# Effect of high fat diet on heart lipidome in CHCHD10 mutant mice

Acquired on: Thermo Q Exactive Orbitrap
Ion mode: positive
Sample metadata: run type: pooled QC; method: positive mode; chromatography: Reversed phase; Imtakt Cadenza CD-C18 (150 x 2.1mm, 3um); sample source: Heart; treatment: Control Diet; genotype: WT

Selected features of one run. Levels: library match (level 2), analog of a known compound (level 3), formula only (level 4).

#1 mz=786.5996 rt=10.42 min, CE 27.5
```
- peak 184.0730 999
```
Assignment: Lipid: PC 36:2 (C44H84NO8P, [M+H]+).

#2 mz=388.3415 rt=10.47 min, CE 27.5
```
- peak 57.0702 126 C4H9+
- peak 71.0856 196 C5H11+
- peak 101.0596 139 C5H9O2+
- peak 111.0440 225 C6H7O2+
- peak 129.0544 831 C6H9O3+
- peak 147.0650 999 C6H11O4+
```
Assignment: Ion formula C22H46NO4+; adduct and structure open. Likely class: Fatty Acyls.

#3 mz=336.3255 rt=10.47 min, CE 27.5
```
- peak 67.0543 261 C5H7+
- peak 69.0699 377 C5H9+
- peak 81.0698 634 C6H9+
- peak 83.0854 468 C6H11+
- peak 95.0854 735 C7H11+
- peak 97.1010 428 C7H13+
- peak 109.1011 617 C8H13+
- peak 121.1010 261 C9H13+
- peak 123.1166 398 C9H15+
- peak 135.1163 234 C10H15+
- peak 137.1321 199 C10H17+
- peak 301.2884 448 C22H37+ (H2O + NH3 lost)
- peak 319.2990 999 C22H39O+ (NH3 lost)
- peak 336.3242 349 precursor
```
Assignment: Likely formula C22H41NO ([M+H]+, ion C22H42NO+).

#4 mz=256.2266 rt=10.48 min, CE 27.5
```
- peak 69.0699 796 C5H9+
- peak 81.0698 686 C6H9+
- peak 83.0854 645 C6H11+
- peak 95.0854 951 C7H11+
- peak 97.1011 999 C7H13+
- peak 109.1010 623 C8H13+
- peak 111.1167 462 C8H15+
- peak 121.1010 557 C9H13+
- peak 123.1167 374 C9H15+
- peak 133.1010 270 C10H13+
- peak 139.1116 317 C9H15O+
- peak 147.1167 280
- peak 203.1791 824 C15H23+ (2 H2O + NH3 lost)
- peak 221.1893 416 C15H25O+ (H2O + NH3 lost)
```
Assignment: Ion formula C15H30NO2+; adduct and structure open.

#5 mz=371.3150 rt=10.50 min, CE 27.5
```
- peak 57.0702 173 C4H9+ (piece *CCCC)
- peak 71.0855 262 C5H11+
- peak 101.0595 289 C5H9O2+
- peak 111.0439 359 C6H7O2+
- peak 129.0543 999 C6H9O3+
- peak 147.0648 945 C6H11O4+
```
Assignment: [M+H]+, C22H42O4, CCCCC(CC)COC(=O)CCCCC(=O)OCC(CC)CCCC, Di(2-ethylhexyl) adipate [level 2]. Class: Fatty Acyls.

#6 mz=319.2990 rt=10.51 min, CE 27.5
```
- peak 67.0543 267 C5H7+
- peak 81.0698 500 C6H9+
- peak 83.0854 126 C6H11+
- peak 89.0596 114
- peak 90.9767 127
- peak 95.0854 607 C7H11+
- peak 97.1014 80 C7H13+
- peak 109.1011 420 C8H13+
- peak 123.1167 162 C9H15+
- peak 137.1319 117 C10H17+
- peak 149.1311 81
- peak 284.2116 82
- peak 301.2886 161 C22H37+ (H2O lost)
- peak 319.2987 999 precursor
```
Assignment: Ion formula C22H39O+; adduct and structure open. Likely class: Fatty Acyls.

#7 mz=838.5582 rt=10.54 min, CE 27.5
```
- peak 86.0963 69 C5H12N+
- peak 184.0730 999
```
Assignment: Ion formula C46H81NO10P+; adduct and structure open. Likely class: Glycerophospholipids.

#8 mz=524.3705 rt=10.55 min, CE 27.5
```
- peak 86.0963 53 C5H12N+
- peak 104.1068 661 C5H14NO+
- peak 184.0732 999
- peak 312.2971 56
- peak 506.3597 106 C26H53NO6P+ (H2O lost)
- peak 524.3699 149 precursor
```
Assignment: Fragments are those of a lysophosphatidylcholine. Mass fits LPC 18:0, C26H54NO7P, as [M+H]+.

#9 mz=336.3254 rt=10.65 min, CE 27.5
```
- peak 67.0543 217 C5H7+
- peak 69.0699 342 C5H9+
- peak 81.0698 535 C6H9+
- peak 83.0854 435 C6H11+
- peak 95.0853 576 C7H11+
- peak 97.1010 404 C7H13+
- peak 109.1010 489 C8H13+
- peak 111.1166 248 C8H15+
- peak 121.1008 207 C9H13+
- peak 123.1165 302 C9H15+
- peak 135.1165 227 C10H15+
- peak 301.2880 286 C22H37+ (H2O + NH3 lost)
- peak 319.2986 999 C22H39O+ (NH3 lost)
- peak 336.3253 245 precursor
```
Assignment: Likely formula C22H41NO ([M+H]+, ion C22H42NO+).

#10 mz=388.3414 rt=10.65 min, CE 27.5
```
- peak 57.0702 138 C4H9+
- peak 71.0855 204 C5H11+
- peak 101.0595 173 C5H9O2+
- peak 111.0438 225 C6H7O2+
- peak 129.0543 918 C6H9O3+
- peak 147.0648 999 C6H11O4+
```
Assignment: Ion formula C22H46NO4+; adduct and structure open. Likely class: Fatty Acyls.

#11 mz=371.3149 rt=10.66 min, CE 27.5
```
- peak 57.0702 169 C4H9+ (piece *CCCC)
- peak 71.0855 246 C5H11+
- peak 101.0595 296 C5H9O2+
- peak 111.0439 351 C6H7O2+
- peak 129.0543 999 C6H9O3+
- peak 147.0648 929 C6H11O4+
```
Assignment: [M+H]+ of Di(2-ethylhexyl) adipate (C22H42O4); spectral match. C(CCC(=O)OCC(CC)CCCC)CC(=O)OCC(CC)CCCC. Class: Lipids and lipid-like molecules / Fatty Acyls.

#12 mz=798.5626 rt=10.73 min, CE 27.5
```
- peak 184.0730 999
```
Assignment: [M+H]+ of PC 36:4;O, C44H80NO9P.

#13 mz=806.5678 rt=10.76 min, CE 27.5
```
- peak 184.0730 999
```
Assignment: [M+H]+ of PC 38:6, C46H80NO8P (rule-based lipid annotation).

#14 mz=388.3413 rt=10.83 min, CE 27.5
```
- peak 57.0702 115 C4H9+
- peak 71.0855 187 C5H11+
- peak 101.0595 140 C5H9O2+
- peak 111.0439 207 C6H7O2+
- peak 129.0543 843 C6H9O3+
- peak 147.0649 999 C6H11O4+
```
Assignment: Ion formula C22H46NO4+; adduct and structure open. Likely class: Fatty Acyls.

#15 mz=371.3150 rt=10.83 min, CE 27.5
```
- peak 57.0702 184 C4H9+ (piece *CCCC)
- peak 71.0855 262 C5H11+
- peak 101.0595 290 C5H9O2+
- peak 111.0438 349 C6H7O2+
- peak 129.0543 999 C6H9O3+
- peak 147.0648 964 C6H11O4+
```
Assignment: [M+H]+, C22H42O4, CCCCC(CC)COC(=O)CCCCC(=O)OCC(CC)CCCC, Di(2-ethylhexyl) adipate [level 2]. (Fatty Acyls)

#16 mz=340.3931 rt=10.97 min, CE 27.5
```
- peak 57.0702 13 C4H9+
- peak 71.0854 11 C5H11+
- peak 85.1012 8 C6H13+
- peak 340.3929 999 precursor
```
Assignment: Ion formula C23H50N+; adduct and structure open. Likely class: Organonitrogen compounds.

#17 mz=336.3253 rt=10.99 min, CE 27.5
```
- peak 57.0702 243 C4H9+
- peak 67.0543 293 C5H7+
- peak 69.0698 342 C5H9+
- peak 81.0698 511 C6H9+
- peak 83.0855 566 C6H11+
- peak 95.0853 678 C7H11+
- peak 97.1011 434 C7H13+
- peak 109.1010 603 C8H13+
- peak 111.1165 233 C8H15+
- peak 123.1167 437 C9H15+
- peak 135.1165 226 C10H15+
- peak 301.2885 414 C22H37+ (H2O + NH3 lost)
- peak 319.2987 999 C22H39O+ (NH3 lost)
- peak 336.3243 357 precursor
```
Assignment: Likely formula C22H41NO ([M+H]+, ion C22H42NO+).

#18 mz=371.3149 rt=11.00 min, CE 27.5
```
- peak 57.0702 169 C4H9+ (piece *CCCC)
- peak 71.0855 251 C5H11+
- peak 101.0595 290 C5H9O2+
- peak 111.0438 356 C6H7O2+
- peak 129.0543 999 C6H9O3+
- peak 147.0648 918 C6H11O4+
```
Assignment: Level 2: Di(2-ethylhexyl) adipate | C22H42O4 | [M+H]+ | CCCCC(CC)COC(=O)CCCCC(=O)OCC(CC)CCCC. Compound class: Fatty Acyls.

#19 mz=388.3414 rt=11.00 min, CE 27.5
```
- peak 57.0702 130 C4H9+
- peak 71.0855 200 C5H11+
- peak 101.0595 152 C5H9O2+
- peak 111.0439 240 C6H7O2+
- peak 129.0544 962 C6H9O3+
- peak 147.0649 999 C6H11O4+
```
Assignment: Ion formula C22H46NO4+; adduct and structure open. Likely class: Fatty Acyls.

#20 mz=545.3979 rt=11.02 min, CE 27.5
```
- peak 72.0445 44 C3H6NO+
- peak 109.1011 40 C8H13+
- peak 114.0372 87 C5H8NS+
- peak 131.0636 73 C5H11N2S+
- peak 132.0474 204 C5H10NOS+
- peak 149.0739 999 C5H13N2OS+
- peak 261.1259 177 C11H21N2O3S+
- peak 267.2687 81 C18H35O+
- peak 296.2923 85
- peak 338.3041 893 C21H40NO2+
- peak 415.3337 488 C23H47N2O2S+
- peak 421.0757 42
- peak 527.3849 613
```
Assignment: Likely formula C29H56N2O5S ([M+H]+, ion C29H57N2O5S+). Likely class: Fatty Acyls.
Ranked candidates for C29H56N2O5S [M+H]+: CCCCCCCCCCCCCCCCCC(=O)SCCNC(=O)CCNC(=O)C(O)C(C)(C)CO (in silico) (21%) | other (79%)

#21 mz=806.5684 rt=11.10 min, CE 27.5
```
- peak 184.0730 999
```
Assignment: Fragments are those of a phosphatidylcholine. Mass fits PC 38:6, C46H80NO8P, as [M+H]+. Only the total of carbons and double bonds is known.

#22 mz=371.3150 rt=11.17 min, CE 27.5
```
- peak 57.0702 174 C4H9+ (piece *CCCC)
- peak 71.0855 258 C5H11+
- peak 101.0595 306 C5H9O2+
- peak 111.0438 353 C6H7O2+
- peak 129.0543 999 C6H9O3+
- peak 147.0648 925 C6H11O4+
```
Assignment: Neutral formula C22H42O4 ([M+H]+); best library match Di(2-ethylhexyl) adipate, SMILES CCCCC(CC)COC(=O)CCCCC(=O)OCC(CC)CCCC. Compound class: Fatty Acyls.

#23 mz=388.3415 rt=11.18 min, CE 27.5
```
- peak 57.0702 117 C4H9+
- peak 71.0855 197 C5H11+
- peak 101.0595 150 C5H9O2+
- peak 111.0439 191 C6H7O2+
- peak 129.0543 826 C6H9O3+
- peak 147.0648 999 C6H11O4+
```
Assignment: Ion formula C22H46NO4+; adduct and structure open. Likely class: Fatty Acyls.

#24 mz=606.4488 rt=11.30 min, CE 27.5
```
- peak 104.1067 736 C5H14NO+
- peak 184.0730 999
- peak 606.4496 124 precursor
```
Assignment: Level 3: LPC 24:1 | C32H64NO7P | [M+H]+. The chain is known only by its carbons and double bonds.

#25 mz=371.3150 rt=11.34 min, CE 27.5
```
- peak 57.0702 172 C4H9+ (piece *CCCC)
- peak 71.0855 262 C5H11+
- peak 101.0595 295 C5H9O2+
- peak 111.0438 351 C6H7O2+
- peak 129.0543 999 C6H9O3+
- peak 147.0648 941 C6H11O4+
```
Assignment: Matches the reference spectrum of Di(2-ethylhexyl) adipate. Formula C22H42O4, ion [M+H]+, structure CCCCC(CC)COC(=O)CCCCC(=O)OCC(CC)CCCC. Class: Lipids and lipid-like molecules / Fatty Acyls.

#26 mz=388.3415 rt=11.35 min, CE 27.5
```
- peak 57.0702 130 C4H9+
- peak 71.0856 216 C5H11+
- peak 101.0596 170 C5H9O2+
- peak 111.0438 239 C6H7O2+
- peak 129.0544 904 C6H9O3+
- peak 147.0649 999 C6H11O4+
```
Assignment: Ion formula C22H46NO4+; adduct and structure open. Likely class: Fatty Acyls.

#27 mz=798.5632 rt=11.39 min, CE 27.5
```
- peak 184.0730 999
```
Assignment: [M+H]+ of PC 36:4;O, C44H80NO9P.

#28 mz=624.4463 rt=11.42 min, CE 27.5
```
- peak 111.1170 52 C8H15+
- peak 141.0179 70 C6H5O4+
- peak 165.0907 999 C10H13O2+
- peak 431.3884 191 C29H51O2+
```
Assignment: Likely formula C35H58O8 ([M+NH4]+, ion C35H62NO8+). Likely class: Prenol lipids.
Ranked candidates for C35H58O8 [M+NH4]+: Cc1c(C)c2c(c(C)c1OC1OC(C(=O)O)C(O)C(O)C1O)CCC(C)(CCCC(C)CCCC(C)CCCC(C)C)O2 (in silico) (21%) | other (79%)

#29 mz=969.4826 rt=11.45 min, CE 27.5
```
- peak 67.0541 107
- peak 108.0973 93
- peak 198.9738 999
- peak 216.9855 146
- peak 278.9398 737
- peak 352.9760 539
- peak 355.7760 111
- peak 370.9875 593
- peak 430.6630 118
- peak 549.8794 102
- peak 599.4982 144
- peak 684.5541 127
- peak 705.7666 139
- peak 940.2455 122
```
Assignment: Not annotated.

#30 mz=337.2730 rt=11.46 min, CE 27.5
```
- peak 55.0545 131 C4H7+
- peak 67.0544 590 C5H7+
- peak 69.0698 395 C5H9+
- peak 80.9477 134
- peak 81.0698 546 C6H9+
- peak 83.0854 334 C6H11+
- peak 93.0699 125 C7H9+
- peak 95.0853 543 C7H11+
- peak 107.0854 129 C8H11+
- peak 109.1010 514 C8H13+
- peak 121.1011 174 C9H13+
- peak 133.1005 113 C10H13+
- peak 175.1486 103 C13H19+
- peak 337.2718 999 precursor
```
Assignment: Ion formula C21H37O3+; adduct and structure open.

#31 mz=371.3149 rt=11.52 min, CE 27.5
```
- peak 57.0702 174 C4H9+ (piece *CCCC)
- peak 71.0855 262 C5H11+
- peak 101.0595 292 C5H9O2+
- peak 111.0438 365 C6H7O2+
- peak 129.0543 999 C6H9O3+
- peak 147.0648 976 C6H11O4+
```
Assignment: Neutral formula C22H42O4 ([M+H]+); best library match Di(2-ethylhexyl) adipate, SMILES CCCCC(CC)COC(=O)CCCCC(=O)OCC(CC)CCCC. Compound class: Fatty Acyls.

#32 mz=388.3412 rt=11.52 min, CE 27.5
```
- peak 57.0702 130 C4H9+
- peak 71.0856 211 C5H11+
- peak 101.0596 146 C5H9O2+
- peak 111.0439 195 C6H7O2+
- peak 129.0543 861 C6H9O3+
- peak 147.0648 999 C6H11O4+
```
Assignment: Ion formula C22H46NO4+; adduct and structure open. Likely class: Fatty Acyls.

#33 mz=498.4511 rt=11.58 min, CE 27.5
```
- peak 60.0811 128 C3H10N+
- peak 85.0283 999 C4H5O2+
- peak 87.0439 70 C4H7O2+
- peak 126.0217 142
- peak 439.3791 71 C27H51O4+ (C3H9N lost)
- peak 498.4501 740 precursor
```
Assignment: CAR 23:0, C30H59NO4, [M+H]+; acylcarnitine by its class-specific fragments.
